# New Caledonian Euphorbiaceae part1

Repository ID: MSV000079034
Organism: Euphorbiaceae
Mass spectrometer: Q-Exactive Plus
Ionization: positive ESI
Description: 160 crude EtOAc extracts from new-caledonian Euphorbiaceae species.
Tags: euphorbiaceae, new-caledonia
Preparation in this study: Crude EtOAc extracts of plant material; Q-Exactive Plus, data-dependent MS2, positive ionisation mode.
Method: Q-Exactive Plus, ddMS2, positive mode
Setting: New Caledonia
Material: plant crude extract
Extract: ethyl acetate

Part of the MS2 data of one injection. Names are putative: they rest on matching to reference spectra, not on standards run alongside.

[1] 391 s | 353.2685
    67.0548 = 73% C5H7+
    69.0704 = 17% C5H9+
    79.0547 = 28% C6H7+
    81.0703 = 100% C6H9+
    93.0702 = 56% C7H9+
    95.0859 = 91% C7H11+
    105.0701 = 16% C8H9+
    107.0857 = 55% C8H11+
    109.1014 = 58% C8H13+
    119.0856 = 21% C9H11+
    121.1012 = 58%
    123.1169 = 31% C9H15+
    131.0855 = 29% C10H11+
    133.1012 = 21%
    135.1168 = 50%
    145.1009 = 20% C11H13+
    147.1168 = 18% C11H15+
    149.1323 = 35% C11H17+
    159.1166 = 24% C12H15+
    163.1479 = 19% C12H19+
    173.1323 = 24% C13H17+
    261.2210 = 51% C18H29O+ (C3H8O3 lost)
What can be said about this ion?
[M+H]+ of MG 18:3, C21H36O4; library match, given at the level the spectrum supports. Compound class: monoacylglycerol.

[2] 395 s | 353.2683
    67.0548 = 68% C5H7+
    69.0705 = 16% C5H9+
    79.0548 = 25% C6H7+
    81.0704 = 100% C6H9+
    93.0703 = 53% C7H9+
    95.0859 = 87% C7H11+
    107.0858 = 45% C8H11+
    109.1015 = 56% C8H13+
    119.0857 = 21% C9H11+
    121.1014 = 52%
    123.1170 = 27% C9H15+
    131.0856 = 28% C10H11+
    133.1011 = 19%
    135.1169 = 46%
    145.1012 = 20% C11H13+
    147.1171 = 19% C11H15+
    149.1325 = 34% C11H17+
    159.1166 = 20% C12H15+
    163.1482 = 16% C12H19+
    173.1323 = 23% C13H17+
    187.1482 = 14% C14H19+
    261.2212 = 42% C18H29O+ (C3H8O3 lost)
What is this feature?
MG 18:3, C21H36O4, [M+H]+ (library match). Double-bond position and branching are not determined. Belongs to monoacylglycerol.

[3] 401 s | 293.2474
    55.0549 = 6% C4H7+
    67.0548 = 69% C5H7+
    69.0705 = 13% C5H9+
    79.0547 = 6% C6H7+
    81.0704 = 100% C6H9+
    82.0736 = 6%
    83.0859 = 11% C6H11+
    93.0702 = 17% C7H9+
    95.0859 = 95% C7H11+
    105.0701 = 9% C8H9+
    107.0858 = 16% C8H11+
    109.1013 = 42% C8H13+
    119.0857 = 9% C9H11+
    121.1014 = 15%
    123.1170 = 17% C9H15+
    131.0856 = 8% C10H11+
    133.1011 = 8%
    135.1167 = 13%
    137.1325 = 12% C10H17+
    147.1164 = 9% C11H15+
    149.1326 = 9% C11H17+
    173.1327 = 7%
Best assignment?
[M+H]+ of FA 18:3 methyl ester, C19H32O2; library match, given at the level the spectrum supports. The chain is known only by its carbons and double bonds. Belongs to fatty acid ester.

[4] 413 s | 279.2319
    55.0549 = 5% C4H7+
    67.0548 = 81% C5H7+
    69.0705 = 11% C5H9+
    79.0548 = 5% C6H7+
    81.0704 = 100% C6H9+
    82.0737 = 3%
    83.0860 = 7% C6H11+
    93.0702 = 8% C7H9+
    95.0859 = 83% C7H11+
    97.1015 = 4% C7H13+
    107.0858 = 7% C8H11+
    109.1014 = 61% C8H13+
    119.0856 = 4% C9H11+
    121.1013 = 8%
    123.1169 = 32% C9H15+
    133.1011 = 3%
    135.1169 = 6%
    137.1324 = 10% C10H17+
    149.0234 = 4%
    149.1323 = 4% C11H17+
    173.1323 = 4%
    279.2319 = 4% precursor
Annotation?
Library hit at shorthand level: FA 18:2;O | C18H32O3 | [M+H-H2O]+. The places of the oxygens and of any double bond are not determined. Class: fatty acid.

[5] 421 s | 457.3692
    81.0704 = 37% C6H9+
    93.0703 = 21% C7H9+
    95.0861 = 100% C7H11+
    107.0861 = 44% C8H11+
    109.1016 = 63% C8H13+
    119.0855 = 22% C9H11+
    121.1016 = 53%
    123.1168 = 24% C9H15+
    135.1169 = 43%
    147.1169 = 19% C11H15+
    149.1328 = 33% C11H17+
    161.1328 = 28% C12H17+
    163.1483 = 97% C12H19+
    175.1482 = 25% C13H19+
    177.1642 = 21% C13H21+
    187.1492 = 24% C14H19+
    189.1642 = 52% C14H21+
    191.1799 = 31% C14H23+
    203.1798 = 57% C15H23+
    207.1747 = 18% C14H23O+
    231.2116 = 19% C17H27+
    411.3618 = 28% C29H47O+ (CH2O2 lost)
What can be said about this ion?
Putatively Ursolic acid (C30H48O3, [M+H]+): CC1CCC2(C(=O)O)CCC3(C)C(=CCC4C5(C)CCC(O)C(C)(C)C5CCC43C)C2C1C Alternative with the same formula: Oleanolic acid (CC1(C)CCC2(C(=O)O)CCC3(C)C(=CCC4C5(C)CCC(O)C(C)(C)C5CCC43C)C2C1). Class: Prenol lipids.

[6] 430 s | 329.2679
    55.0548 = 14% C4H7+
    57.0705 = 60% C4H9+
    67.0548 = 41% C5H7+
    69.0704 = 58% C5H9+
    71.0860 = 26% C5H11+
    81.0702 = 71% C6H9+
    83.0862 = 51% C6H11+
    85.1014 = 12% C6H13+
    93.0702 = 35% C7H9+
    95.0858 = 68% C7H11+
    97.0650 = 26% C6H9O+
    97.1015 = 77% C7H13+
    107.0854 = 44% C8H11+
    109.1013 = 42% C8H13+
    111.0809 = 11% C7H11O+
    111.1168 = 13% C8H15+
    121.1012 = 100%
    123.1168 = 33% C9H15+
    135.1167 = 67%
    137.1320 = 21% C10H17+
    149.1322 = 33% C11H17+
    219.2108 = 22% C16H27+
Identity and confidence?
[M+H]+ of MG 16:1, C19H36O4; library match, given at the level the spectrum supports. The chain is known only by its carbons and double bonds. Class: monoacylglycerol.

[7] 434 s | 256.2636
    55.0548 = 1% C4H7+
    57.0705 = 8% C4H9+
    69.0704 = 3% C5H9+
    71.0861 = 4% C5H11+
    72.0812 = 2% C4H10N+
    74.0605 = 4% C3H8NO+
    81.0704 = 2% C6H9+
    83.0860 = 3% C6H11+
    85.1017 = 2% C6H13+
    88.0761 = 17% C4H10NO+
    95.0859 = 3% C7H11+
    97.1014 = 2% C7H13+
    102.0916 = 11% C5H12NO+
    107.0859 = 1% C8H11+
    109.1014 = 1% C8H13+
    115.9642 = 2%
    116.1071 = 3% C6H14NO+
    130.1224 = 2% C7H16NO+
    144.1383 = 1% C8H18NO+
    210.1235 = 1%
    233.9001 = 2%
    256.2632 = 100% precursor
Which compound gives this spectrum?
Palmitamide, C16H33NO, [M+H]+, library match (level 2). SMILES CCCCCCCCCCCCCCCC(N)=O Branching and double-bond position are not determined by this spectrum. Belongs to Lipids and lipid-like molecules > Fatty Acyls.

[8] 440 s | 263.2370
    57.0706 = 22% C4H9+
    67.0548 = 54% C5H7+
    69.0705 = 20% C5H9+
    81.0704 = 91% C6H9+
    83.0860 = 17% C6H11+
    93.0703 = 24% C7H9+
    95.0859 = 100% C7H11+
    105.0702 = 15% C8H9+
    107.0858 = 20% C8H11+
    109.1014 = 61% C8H13+
    119.0857 = 22% C9H11+
    121.1014 = 29%
    123.1170 = 30% C9H15+
    133.1012 = 29%
    135.1169 = 21%
    147.1169 = 24% C11H15+
    149.1325 = 20% C11H17+
    161.1324 = 20% C12H17+
    163.1481 = 14% C12H19+
    175.1481 = 16% C13H19+ (C5H12O lost)
    245.2263 = 41% C18H29+ (H2O lost)
    263.2367 = 28% precursor
What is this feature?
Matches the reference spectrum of 2,4,6-Tri-tert-butylphenol. Formula C18H30O, ion [M+H]+, structure CC(C)(C)c1cc(C(C)(C)C)c(O)c(C(C)(C)C)c1. Belongs to Benzenoids / Benzene and substituted derivatives.

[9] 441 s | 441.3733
    69.0705 = 29% C5H9+
    81.0705 = 48% C6H9+
    93.0703 = 24% C7H9+
    95.0860 = 100% C7H11+
    105.0702 = 18% C8H9+
    107.0858 = 50% C8H11+
    109.1015 = 90% C8H13+
    119.0857 = 26% C9H11+
    121.1013 = 99%
    123.1170 = 51% C9H15+
    133.1014 = 34%
    135.1169 = 54%
    137.1325 = 28% C10H17+
    147.1167 = 39% C11H15+
    149.0962 = 45% C10H13O+
    149.1326 = 45% C11H17+
    159.1171 = 22% C12H15+
    161.1326 = 24% C12H17+
    163.1479 = 31% C12H19+
    175.1478 = 21% C13H19+
    189.1638 = 32% C14H21+
    191.1797 = 16% C14H23+
Annotation?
C30H48O2, seen as [M+H]+. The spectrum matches 22-Hydoxy-2-hopen-1-one, CC(C)(O)C1CCC2(C)C1CCC1(C)C2CCC2C3(C)C(=O)C=CC(C)(C)C3CCC21C (MSI level 2). The isomer 11-oxo-alpha-amyrin (CC1CCC2(C)CCC3(C)C(=CC(=O)C4C5(C)CCC(O)C(C)(C)C5CCC43C)C2C1C) fits about as well.

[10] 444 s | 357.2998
    55.0549 = 25% C4H7+
    57.0341 = 14% C3H5O+
    57.0705 = 54% C4H9+
    67.0548 = 44% C5H7+
    69.0704 = 76% C5H9+
    71.0861 = 36% C5H11+
    79.0547 = 23% C6H7+
    81.0703 = 73% C6H9+
    83.0859 = 71% C6H11+
    85.1015 = 24% C6H13+
    93.0702 = 32% C7H9+
    95.0859 = 74% C7H11+
    97.0650 = 28% C6H9O+
    97.1015 = 47% C7H13+
    107.0858 = 40% C8H11+
    109.1014 = 42% C8H13+
    111.1172 = 15% C8H15+
    121.1012 = 100%
    123.1166 = 17% C9H15+
    135.1168 = 73%
    149.1323 = 32% C11H17+
    247.2416 = 20% C18H31+
Annotation?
C21H40O4, seen as [M+H]+: MG 18:1. (monoacylglycerol)

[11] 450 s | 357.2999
    55.0550 = 29% C4H7+
    57.0706 = 47% C4H9+
    67.0548 = 50% C5H7+
    69.0704 = 75% C5H9+
    71.0861 = 32% C5H11+
    79.0547 = 22% C6H7+
    81.0704 = 76% C6H9+
    83.0860 = 68% C6H11+
    85.1016 = 20% C6H13+
    93.0703 = 39% C7H9+
    95.0859 = 82% C7H11+
    97.0652 = 31% C6H9O+
    97.1015 = 52% C7H13+
    107.0859 = 47% C8H11+
    109.1014 = 52% C8H13+
    111.0807 = 15% C7H11O+
    111.1170 = 19% C8H15+
    121.1013 = 100%
    123.1170 = 17% C9H15+
    135.1168 = 79%
    149.1324 = 40% C11H17+
    247.2416 = 22% C18H31+
Best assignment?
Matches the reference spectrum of MG 18:1: C21H40O4, ion [M+H]+. Belongs to monoacylglycerol.

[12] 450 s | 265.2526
    55.0549 = 36% C4H7+
    57.0706 = 25% C4H9+
    67.0548 = 53% C5H7+
    69.0705 = 100% C5H9+
    71.0861 = 18% C5H11+
    79.0547 = 16% C6H7+
    81.0704 = 73% C6H9+
    83.0860 = 82% C6H11+
    93.0702 = 26% C7H9+
    95.0859 = 80% C7H11+
    97.0651 = 14% C6H9O+
    97.1015 = 57% C7H13+
    107.0858 = 27% C8H11+
    109.1014 = 42% C8H13+
    111.0806 = 11% C7H11O+
    111.1170 = 27% C8H15+
    121.1013 = 62%
    123.1169 = 16% C9H15+
    135.1168 = 53%
    149.1324 = 22% C11H17+
    247.2417 = 17% C18H31+ (H2O lost)
    265.2521 = 23% precursor
Identity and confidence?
C18H34O2, seen as [M+H-H2O]+: FA 18:1. Belongs to fatty acid.
